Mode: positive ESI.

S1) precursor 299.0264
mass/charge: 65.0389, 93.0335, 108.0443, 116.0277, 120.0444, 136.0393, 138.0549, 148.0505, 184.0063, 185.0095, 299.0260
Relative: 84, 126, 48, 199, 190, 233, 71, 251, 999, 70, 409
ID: Likely formula C10H10N4O3S2 ([M+H]+, ion C10H11N4O3S2+). Likely class: Benzene and substituted derivatives. It comes off at 155 s.
Candidates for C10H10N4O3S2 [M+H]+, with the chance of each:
- Cc1nnc(NS(=O)(=O)c2ccc(NC=O)cc2)s1 (in silico) 0.22
- not listed 0.78
Fragment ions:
- 65.0389 = C5H5+
- 93.0335 = C6H5O+
- 108.0443 = C6H6NO+ loss of C4H5N3O2S2
- 116.0277 = C3H6N3S+ loss of C7H5NO3S
- 120.0444 = C7H6NO+ loss of C3H5N3O2S2
- 136.0393 = C7H6NO2+ loss of C3H5N3OS2
- 138.0549 = C7H8NO2+ loss of C3H3N3OS2
- 148.0505 = C7H6N3O+ loss of C3H5NO2S2
- 184.0063 = C7H6NO3S+ loss of C3H5N3S
- 299.0260 = C10H11N4O3S2+ precursor

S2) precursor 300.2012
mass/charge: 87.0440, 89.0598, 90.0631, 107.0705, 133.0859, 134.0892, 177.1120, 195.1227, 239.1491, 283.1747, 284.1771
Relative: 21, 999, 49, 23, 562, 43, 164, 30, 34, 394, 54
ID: Hexaethylene glycol, OCCOCCOCCOCCOCCOCCO; C12H26O7, [M+NH4]+. No standard was run. It comes off at 122 s.
Candidates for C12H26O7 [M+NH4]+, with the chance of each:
- Hexaethylene glycol, OCCOCCOCCOCCOCCOCCO 0.94
- not listed 0.06
Fragment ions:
- 89.0598 = C4H9O2+ (*CCOCCO)
- 133.0859 = C6H13O3+ (*CCOCCOCCO)
- 283.1747 = C12H27O7+ loss of NH3

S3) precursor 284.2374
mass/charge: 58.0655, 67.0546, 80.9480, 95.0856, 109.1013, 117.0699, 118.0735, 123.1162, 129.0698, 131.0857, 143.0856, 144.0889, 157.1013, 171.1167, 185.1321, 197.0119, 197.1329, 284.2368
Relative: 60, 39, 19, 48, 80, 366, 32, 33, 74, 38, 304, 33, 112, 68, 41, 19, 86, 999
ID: Likely formula C20H29N ([M+H]+, ion C20H30N+). It comes off at 262 s.
Candidates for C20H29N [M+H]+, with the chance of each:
- CN(C)CCC=C1c2ccccc2CCC2CCCCC12 0.28
- not listed 0.72
Fragment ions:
- 58.0655 = C3H8N+
- 67.0546 = C5H7+
- 95.0856 = C7H11+ loss of C13H19N
- 109.1013 = C8H13+ loss of C12H17N
- 117.0699 = C9H9+ loss of C11H21N
- 123.1162 = C9H15+ loss of C11H15N
- 129.0698 = C10H9+ loss of C10H21N
- 131.0857 = C10H11+ loss of C10H19N
- 143.0856 = C11H11+ loss of C9H19N
- 157.1013 = C12H13+ loss of C8H17N
- 171.1167 = C13H15+ loss of C7H15N
- 185.1321 = C14H17+ loss of C6H13N
- 197.1329 = C15H17+ loss of C5H13N
- 284.2368 = C20H30N+ precursor

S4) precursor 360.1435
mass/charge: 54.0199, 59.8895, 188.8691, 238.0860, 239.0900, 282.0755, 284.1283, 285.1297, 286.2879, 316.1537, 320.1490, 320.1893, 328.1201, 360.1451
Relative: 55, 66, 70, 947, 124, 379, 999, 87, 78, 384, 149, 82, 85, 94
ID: Likely formula C19H21NO6 ([M+H]+, ion C19H22NO6+). It comes off at 141 s.
Fragment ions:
- 238.0860 = C15H12NO2+ loss of C4H10O4
- 282.0755 = C16H12NO4+ loss of C3H10O2
- 284.1283 = C17H18NO3+ loss of C2H4O3
- 316.1537 = C18H22NO4+ loss of CO2
- 328.1201 = C18H18NO5+ loss of CH4O
- 360.1451 = C19H22NO6+ precursor

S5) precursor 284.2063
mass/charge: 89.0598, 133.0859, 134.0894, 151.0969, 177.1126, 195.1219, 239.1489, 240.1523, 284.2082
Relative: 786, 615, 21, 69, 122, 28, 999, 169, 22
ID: Likely formula C12H26O6 ([M+NH4]+, ion C12H30NO6+). It comes off at 117 s.
Candidates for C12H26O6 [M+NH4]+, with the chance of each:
- 3,6,9,12,15-Pentaoxaheptadecan-1-ol, CCOCCOCCOCCOCCOCCO 0.34
- not listed 0.66
Fragment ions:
- 89.0598 = C4H9O2+ loss of C8H21NO4
- 133.0859 = C6H13O3+ loss of C6H17NO3
- 151.0969 = C6H15O4+ loss of C6H15NO2
- 239.1489 = C10H23O6+ loss of C2H7N
- 284.2082 = C12H30NO6+ precursor

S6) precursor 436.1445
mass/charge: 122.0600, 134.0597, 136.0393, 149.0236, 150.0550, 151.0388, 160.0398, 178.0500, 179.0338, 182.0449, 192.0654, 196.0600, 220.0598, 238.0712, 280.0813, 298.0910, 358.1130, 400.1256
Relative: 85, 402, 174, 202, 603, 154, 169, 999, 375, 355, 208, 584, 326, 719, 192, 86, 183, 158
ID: Likely formula C17H25NO12 ([M+H]+, ion C17H26NO12+). It comes off at 123 s.
Candidates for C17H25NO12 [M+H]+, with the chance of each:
- CC(=O)NC1C(O)CC(O)(C(=O)O)OC1C(OC(C)=O)C(COC(C)=O)OC(C)=O 0.46
- CC(=O)NC1C(OC(C)=O)CC(O)(C(=O)O)OC1C(OC(C)=O)C(O)COC(C)=O 0.22
- CC(=O)NC1C(OC(C)=O)CC(O)(C(=O)O)OC1C(O)C(COC(C)=O)OC(C)=O 0.06
- not listed 0.26
Fragment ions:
- 122.0600 = C7H8NO+
- 134.0597 = C8H8NO+
- 136.0393 = C7H6NO2+
- 149.0236 = C8H5O3+
- 150.0550 = C8H8NO2+
- 151.0388 = C8H7O3+
- 160.0398 = C9H6NO2+
- 178.0500 = C9H8NO3+
- 179.0338 = C9H7O4+
- 182.0449 = C8H8NO4+
- 192.0654 = C10H10NO3+
- 196.0600 = C9H10NO4+
- 220.0598 = C11H10NO4+
- 238.0712 = C11H12NO5+ loss of C6H14O7
- 298.0910 = C13H16NO7+ loss of C4H10O5
- 358.1130 = C15H20NO9+ loss of C2H6O3
- 400.1256 = C17H22NO10+ loss of 2 H2O

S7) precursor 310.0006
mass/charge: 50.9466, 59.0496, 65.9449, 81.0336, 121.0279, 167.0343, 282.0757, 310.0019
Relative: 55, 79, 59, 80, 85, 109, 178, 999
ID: Unknown. It comes off at 165 s.

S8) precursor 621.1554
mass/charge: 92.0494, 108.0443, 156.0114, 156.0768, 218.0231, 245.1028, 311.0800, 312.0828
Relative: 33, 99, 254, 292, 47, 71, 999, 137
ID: Composition C24H29N8O8S2+; not identified further. Likely class: Benzene and substituted derivatives. It comes off at 192 s.
Fragment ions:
- 108.0443 = C6H6NO+
- 156.0114 = C6H6NO2S+
- 156.0768 = C6H10N3O2+

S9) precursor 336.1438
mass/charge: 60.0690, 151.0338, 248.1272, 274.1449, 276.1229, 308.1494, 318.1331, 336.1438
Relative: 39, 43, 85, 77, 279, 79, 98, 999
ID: Likely formula C17H21NO6 ([M+H]+, ion C17H22NO6+). It comes off at 125 s.
Candidates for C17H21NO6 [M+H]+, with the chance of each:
- CC(=O)OC1C2OC2C2=CC(=O)C3(CC2(C)C1C)OC3(C)C(N)=O 0.07
- CCCCC1(O)C(=O)OCc2c1cc1n(c2=O)CCC12OCCO2 0.07
- CCC1C2C(OC13C=C(C)C(=O)O3)C1CCN3C(=O)C(O)CC23O1 0.04
- CCC1(O)CC(=O)OCc2c1cc1n(c2=O)CCCC12OCCO2 (in silico) 0.03
- not listed 0.79
Fragment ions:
- 248.1272 = C14H18NO3+ loss of C3H4O3
- 274.1449 = C16H20NO3+ loss of CH2O3
- 276.1229 = C15H18NO4+ loss of C2H4O2
- 308.1494 = C16H22NO5+ loss of CO
- 318.1331 = C17H20NO5+ loss of H2O
- 336.1438 = C17H22NO6+ precursor

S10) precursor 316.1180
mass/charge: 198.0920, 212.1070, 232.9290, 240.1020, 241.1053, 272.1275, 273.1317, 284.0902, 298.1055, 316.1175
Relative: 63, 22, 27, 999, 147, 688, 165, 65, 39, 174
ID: Best ion formula, uncertain: C17H18NO5+. It comes off at 129 s.
Fragment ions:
- 198.0920 = C13H12NO+ loss of C4H6O4
- 240.1020 = C15H14NO2+ loss of C2H4O3
- 272.1275 = C16H18NO3+ loss of CO2
- 284.0902 = C16H14NO4+ loss of CH4O
- 316.1175 = C17H18NO5+ precursor

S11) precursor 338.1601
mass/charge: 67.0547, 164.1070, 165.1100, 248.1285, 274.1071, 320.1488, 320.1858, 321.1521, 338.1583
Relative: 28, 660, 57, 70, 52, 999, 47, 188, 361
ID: Best formula C17H23NO6 as [M+H]+; not identified further. It comes off at 140 s.
Fragment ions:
- 164.1070 = C10H14NO+ loss of C7H10O5
- 248.1285 = C14H18NO3+ loss of C3H6O3
- 274.1071 = C15H16NO4+ loss of C2H8O2
- 320.1488 = C17H22NO5+ loss of H2O
- 338.1583 = C17H24NO6+ precursor

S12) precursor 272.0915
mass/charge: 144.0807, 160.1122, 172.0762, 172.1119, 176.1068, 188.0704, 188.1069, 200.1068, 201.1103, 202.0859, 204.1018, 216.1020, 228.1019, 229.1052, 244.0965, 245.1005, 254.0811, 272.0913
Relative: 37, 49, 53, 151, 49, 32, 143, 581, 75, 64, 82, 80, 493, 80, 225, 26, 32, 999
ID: Composition C15H14NO4+; not identified further. It comes off at 218 s.
Fragment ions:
- 144.0807 = C10H10N+ loss of C5H4O4
- 172.0762 = C11H10NO+ loss of C4H4O3
- 172.1119 = C12H14N+ loss of C3O4
- 188.0704 = C11H10NO2+ loss of C4H4O2
- 188.1069 = C12H14NO+ loss of C3O3
- 200.1068 = C13H14NO+ loss of C2O3
- 202.0859 = C12H12NO2+ loss of C3H2O2
- 216.1020 = C13H14NO2+ loss of C2O2
- 228.1019 = C14H14NO2+ loss of CO2
- 244.0965 = C14H14NO3+ loss of CO
- 254.0811 = C15H12NO3+ loss of H2O
- 272.0913 = C15H14NO4+ precursor

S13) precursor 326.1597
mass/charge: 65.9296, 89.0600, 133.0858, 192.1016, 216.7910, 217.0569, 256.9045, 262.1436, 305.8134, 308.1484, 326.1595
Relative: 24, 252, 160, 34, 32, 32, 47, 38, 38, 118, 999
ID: Likely formula C16H23NO6 ([M+H]+, ion C16H24NO6+). It comes off at 121 s.
Fragment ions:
- 89.0600 = C4H9O2+
- 133.0858 = C6H13O3+ loss of C10H11NO3
- 192.1016 = C11H14NO2+ loss of C5H10O4
- 217.0569 = C8H11NO6+•
- 262.1436 = C15H20NO3+ loss of CH2O2 + H2O
- 308.1484 = C16H22NO5+ loss of H2O
- 326.1595 = C16H24NO6+ precursor

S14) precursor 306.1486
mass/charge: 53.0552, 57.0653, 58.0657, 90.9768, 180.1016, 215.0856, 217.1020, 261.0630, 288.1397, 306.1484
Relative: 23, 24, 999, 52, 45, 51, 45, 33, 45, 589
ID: Best ion formula, uncertain: C20H20NO2+. It comes off at 177 s.
Fragment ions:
- 58.0657 = C3H8N+
- 180.1016 = C10H14NO2+ loss of C10H6
- 215.0856 = C17H11+ loss of C3H9NO2
- 217.1020 = C17H13+ loss of C3H7NO2
- 288.1397 = C20H18NO+ loss of H2O
- 306.1484 = C20H20NO2+ precursor

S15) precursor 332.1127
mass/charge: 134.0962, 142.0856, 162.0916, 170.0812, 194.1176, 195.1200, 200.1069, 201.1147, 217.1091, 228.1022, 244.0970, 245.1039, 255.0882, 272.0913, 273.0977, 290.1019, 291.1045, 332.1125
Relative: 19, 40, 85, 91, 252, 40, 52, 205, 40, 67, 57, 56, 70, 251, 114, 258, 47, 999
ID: Best ion formula, uncertain: C17H18NO6+. It comes off at 174 s.
Fragment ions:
- 134.0962 = C9H12N+ loss of C8H6O6
- 142.0856 = C7H12NO2+ loss of C10H6O4
- 162.0916 = C10H12NO+ loss of C7H6O5
- 170.0812 = C8H12NO3+ loss of C9H6O3
- 200.1069 = C13H14NO+ loss of C4H4O5
- 201.1147 = C13H15NO+•
- 217.1091 = C13H15NO2+•
- 228.1022 = C14H14NO2+ loss of C3H4O4
- 244.0970 = C14H14NO3+ loss of C3H4O3
- 245.1039 = C14H15NO3+•
- 255.0882 = C15H13NO3+•
- 272.0913 = C15H14NO4+ loss of C2H4O2
- 273.0977 = C15H15NO4+•
- 290.1019 = C15H16NO5+ loss of C2H2O
- 332.1125 = C17H18NO6+ precursor

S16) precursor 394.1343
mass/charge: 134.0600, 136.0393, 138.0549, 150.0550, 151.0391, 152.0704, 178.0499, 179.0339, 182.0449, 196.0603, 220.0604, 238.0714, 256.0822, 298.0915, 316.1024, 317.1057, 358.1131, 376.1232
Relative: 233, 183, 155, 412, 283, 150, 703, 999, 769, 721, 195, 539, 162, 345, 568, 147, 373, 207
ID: Likely formula C15H23NO11 ([M+H]+, ion C15H24NO11+). It comes off at 117 s.
Candidates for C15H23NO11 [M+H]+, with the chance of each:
- CC(=O)NC1C(O)CC(O)(C(=O)O)OC1C(OC(C)=O)C(O)COC(C)=O 0.24
- CC(=O)NC1C(O)CC(O)(C(=O)O)OC1C(O)C(COC(C)=O)OC(C)=O 0.07
- CC(=O)NC(C(O)CC(=O)C(=O)O)C(O)C(OC(C)=O)C(O)COC(C)=O 0.04
- not listed 0.65
Fragment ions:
- 134.0600 = C8H8NO+
- 136.0393 = C7H6NO2+
- 138.0549 = C7H8NO2+
- 150.0550 = C8H8NO2+
- 151.0391 = C8H7O3+
- 152.0704 = C8H10NO2+
- 178.0499 = C9H8NO3+
- 179.0339 = C9H7O4+
- 182.0449 = C8H8NO4+
- 196.0603 = C9H10NO4+ loss of C6H14O7
- 256.0822 = C11H14NO6+ loss of C4H10O5
- 298.0915 = C13H16NO7+ loss of C2H8O4
- 316.1024 = C13H18NO8+ loss of C2H6O3
- 358.1131 = C15H20NO9+ loss of 2 H2O
- 376.1232 = C15H22NO10+ loss of H2O

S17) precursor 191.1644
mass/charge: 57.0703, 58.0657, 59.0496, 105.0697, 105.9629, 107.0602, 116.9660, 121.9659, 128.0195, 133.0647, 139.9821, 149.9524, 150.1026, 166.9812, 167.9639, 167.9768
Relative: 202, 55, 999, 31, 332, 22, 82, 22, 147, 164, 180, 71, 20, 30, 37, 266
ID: Likely formula C10H22O3 ([M+H]+, ion C10H23O3+). It comes off at 213 s.
Candidates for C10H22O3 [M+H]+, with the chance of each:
- 1-(1-butoxypropan-2-yloxy)propan-2-ol, CCCCOCC(C)OCC(C)O 0.21
- 3-(3-butoxypropoxy)propan-1-ol, CCCCOCCCOCCCO (in silico) 0.05
- 2-(2-butoxypropoxy)propan-1-ol, CCCCOC(C)COC(C)CO 0.04
- not listed 0.70
Fragment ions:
- 57.0703 = C4H9+ loss of C6H14O3
- 59.0496 = C3H7O+ loss of C7H16O2

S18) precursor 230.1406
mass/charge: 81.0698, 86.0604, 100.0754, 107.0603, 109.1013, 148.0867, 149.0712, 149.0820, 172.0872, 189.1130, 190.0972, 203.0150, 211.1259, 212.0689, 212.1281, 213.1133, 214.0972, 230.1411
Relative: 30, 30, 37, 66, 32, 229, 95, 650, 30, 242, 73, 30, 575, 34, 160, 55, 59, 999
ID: Composition C12H16N5+; not identified further. It comes off at 125 s.
Fragment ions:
- 81.0698 = C6H9+ loss of C6H7N5
- 107.0603 = C6H7N2+ loss of C6H9N3
- 109.1013 = C8H13+ loss of C4H3N5
- 148.0867 = C8H10N3+ loss of C4H6N2
- 149.0820 = C7H9N4+ loss of C5H7N
- 172.0872 = C10H10N3+ loss of C2H6N2
- 189.1130 = C10H13N4+ loss of C2H3N
- 213.1133 = C12H13N4+ loss of NH3
- 230.1411 = C12H16N5+ precursor

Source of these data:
Sample origin: Mus musculus
Instrument: Q Exactive
Study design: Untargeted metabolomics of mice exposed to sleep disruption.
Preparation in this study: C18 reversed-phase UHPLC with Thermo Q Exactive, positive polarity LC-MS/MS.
Sample: run type: standard; method: C18 reversed-phase UHPLC, positive mode, Q Exactive; material: standard mix; strain: C57BL/6N
Study: ONR MouseStudy
